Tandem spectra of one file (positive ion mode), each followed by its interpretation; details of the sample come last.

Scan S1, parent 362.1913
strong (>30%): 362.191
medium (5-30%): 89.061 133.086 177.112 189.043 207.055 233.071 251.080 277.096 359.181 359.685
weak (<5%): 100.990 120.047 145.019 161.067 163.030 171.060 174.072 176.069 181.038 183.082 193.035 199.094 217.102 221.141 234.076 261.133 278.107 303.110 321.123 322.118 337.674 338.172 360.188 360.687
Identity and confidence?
Unknown. Observed at 221 s.

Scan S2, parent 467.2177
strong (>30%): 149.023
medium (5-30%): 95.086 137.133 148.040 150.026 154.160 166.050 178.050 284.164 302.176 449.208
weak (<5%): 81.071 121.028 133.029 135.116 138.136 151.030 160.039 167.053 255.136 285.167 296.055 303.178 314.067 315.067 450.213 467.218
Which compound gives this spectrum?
Likely formula C26H30N2O6 ([M+H]+, ion C26H31N2O6+). Observed at 292 s.
Peaks: m/z 95.086 C7H11+; m/z 137.133 C10H17+; m/z 148.040 C8H6NO2+; m/z 149.023 C8H5O3+; m/z 154.160 C10H20N+; m/z 166.050 C8H8NO3+; m/z 178.050 C9H8NO3+; m/z 284.164 C18H22NO2+; m/z 302.176 C18H24NO3+; m/z 449.208 C26H29N2O5+ (H2O lost); m/z 467.218 C26H31N2O6+ (precursor)

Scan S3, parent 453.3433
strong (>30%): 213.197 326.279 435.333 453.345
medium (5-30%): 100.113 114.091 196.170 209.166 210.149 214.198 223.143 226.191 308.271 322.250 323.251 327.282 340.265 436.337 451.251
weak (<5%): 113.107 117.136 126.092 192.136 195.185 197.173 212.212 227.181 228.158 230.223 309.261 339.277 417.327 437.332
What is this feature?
Likely formula C24H44N4O4 ([M+H]+, ion C24H45N4O4+). Likely class: Lactams. Observed at 210 s.
Peaks: m/z 114.091 C6H12NO+; m/z 196.170 C12H22NO+; m/z 210.149 C12H20NO2+; m/z 212.212 C12H26N3+; m/z 213.197 C12H25N2O+; m/z 223.143 C12H19N2O2+; m/z 226.191 C12H24N3O+; m/z 322.250 C20H34O3+•; m/z 326.279 C18H36N3O2+; m/z 435.333 C24H43N4O3+ (H2O lost); m/z 453.345 C24H45N4O4+ (precursor)

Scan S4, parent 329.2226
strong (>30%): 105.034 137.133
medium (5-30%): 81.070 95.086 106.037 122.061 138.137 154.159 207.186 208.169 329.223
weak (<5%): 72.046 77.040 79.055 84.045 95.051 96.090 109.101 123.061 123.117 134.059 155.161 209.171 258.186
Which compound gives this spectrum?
Likely formula C20H28N2O2 ([M+H]+, ion C20H29N2O2+). Likely class: Benzene and substituted derivatives. Observed at 297 s.
Peaks: m/z 81.070 C6H9+; m/z 95.086 C7H11+; m/z 105.034 C7H5O+; m/z 109.101 C8H13+; m/z 122.061 C7H8NO+; m/z 137.133 C10H17+; m/z 154.159 C10H20N+; m/z 207.186 C13H23N2+; m/z 208.169 C13H22NO+; m/z 329.223 C20H29N2O2+ (precursor)
Candidates for C20H28N2O2 [M+H]+, with the chance of each: 0.17 C=CC(=O)NC1CC(C)(C)CC(C)(CNC(=O)c2ccccc2)C1 (in silico); 0.83 none of these

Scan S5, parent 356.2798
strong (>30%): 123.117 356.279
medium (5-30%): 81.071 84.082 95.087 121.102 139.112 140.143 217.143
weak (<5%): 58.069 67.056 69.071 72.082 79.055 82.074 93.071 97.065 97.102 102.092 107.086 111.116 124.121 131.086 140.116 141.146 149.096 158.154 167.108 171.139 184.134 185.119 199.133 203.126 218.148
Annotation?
Likely formula C20H37NO4 ([M+H]+, ion C20H38NO4+). Likely class: Fatty Acyls. Observed at 289 s.
Peaks: m/z 84.082 C5H10N+; m/z 121.102 C9H13+; m/z 123.117 C9H15+; m/z 139.112 C9H15O+; m/z 140.143 C9H18N+; m/z 199.133 C11H19O3+; m/z 217.143 C11H21O4+; m/z 356.279 C20H38NO4+ (precursor)
Candidates for C20H37NO4 [M+H]+, with the chance of each: 0.20 COC(=O)CCCCCCCCC(=O)OC1CC(C)(C)NC(C)(C)C1 (in silico); 0.80 none of these

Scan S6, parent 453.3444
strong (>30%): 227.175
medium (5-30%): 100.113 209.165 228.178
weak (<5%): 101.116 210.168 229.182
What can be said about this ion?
Composition C24H45N4O4+; not identified further. Observed at 111 s.
Peaks: m/z 100.113 C6H14N+; m/z 209.165 C12H21N2O+; m/z 227.175 C12H23N2O2+

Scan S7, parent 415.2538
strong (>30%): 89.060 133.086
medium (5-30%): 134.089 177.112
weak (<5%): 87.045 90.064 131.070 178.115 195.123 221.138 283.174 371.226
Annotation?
Putatively Nonaethylene glycol (C18H38O10, [M+H]+): OCCOCCOCCOCCOCCOCCOCCOCCOCCO. (Organic oxygen compounds > Organooxygen compounds). Observed at 187 s.
Peaks: m/z 89.060 C4H9O2+ (piece *CCOCCO); m/z 131.070 C6H11O3+; m/z 133.086 C6H13O3+ (piece *CCOCCOCCO); m/z 177.112 C8H17O4+ (piece *CCOCCOCCOCCO); m/z 195.123 C8H19O5+ (piece *OCCOCCOCCOCCO); m/z 221.138 C10H21O5+ (piece *CCOCCOCCOCCOCCO); m/z 283.174 C12H27O7+ (piece *OCCOCCOCCOCCOCCOCCO); m/z 371.226 C16H35O9+ (C2H4O lost)

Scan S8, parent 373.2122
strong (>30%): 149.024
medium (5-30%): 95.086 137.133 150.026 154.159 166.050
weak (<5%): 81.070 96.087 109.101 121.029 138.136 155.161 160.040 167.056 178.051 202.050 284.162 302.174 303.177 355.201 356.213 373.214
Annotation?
Likely formula C21H28N2O4 ([M+H]+, ion C21H29N2O4+). Likely class: Benzene and substituted derivatives. Observed at 272 s.
Peaks: m/z 95.086 C7H11+; m/z 137.133 C10H17+; m/z 149.024 C8H5O3+; m/z 154.159 C10H20N+; m/z 166.050 C8H8NO3+; m/z 355.201 C21H27N2O3+ (H2O lost); m/z 373.214 C21H29N2O4+ (precursor)

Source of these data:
Source given for the study: Marine Sediment
Mass spectrometer: impact
Sample metadata: material: marine reef sediment; method: C18 RP-UHPLC, positive mode, Bruker maXis Impact; extract: 50% methanol
Study: SEED Sediment Samples Dec 2018
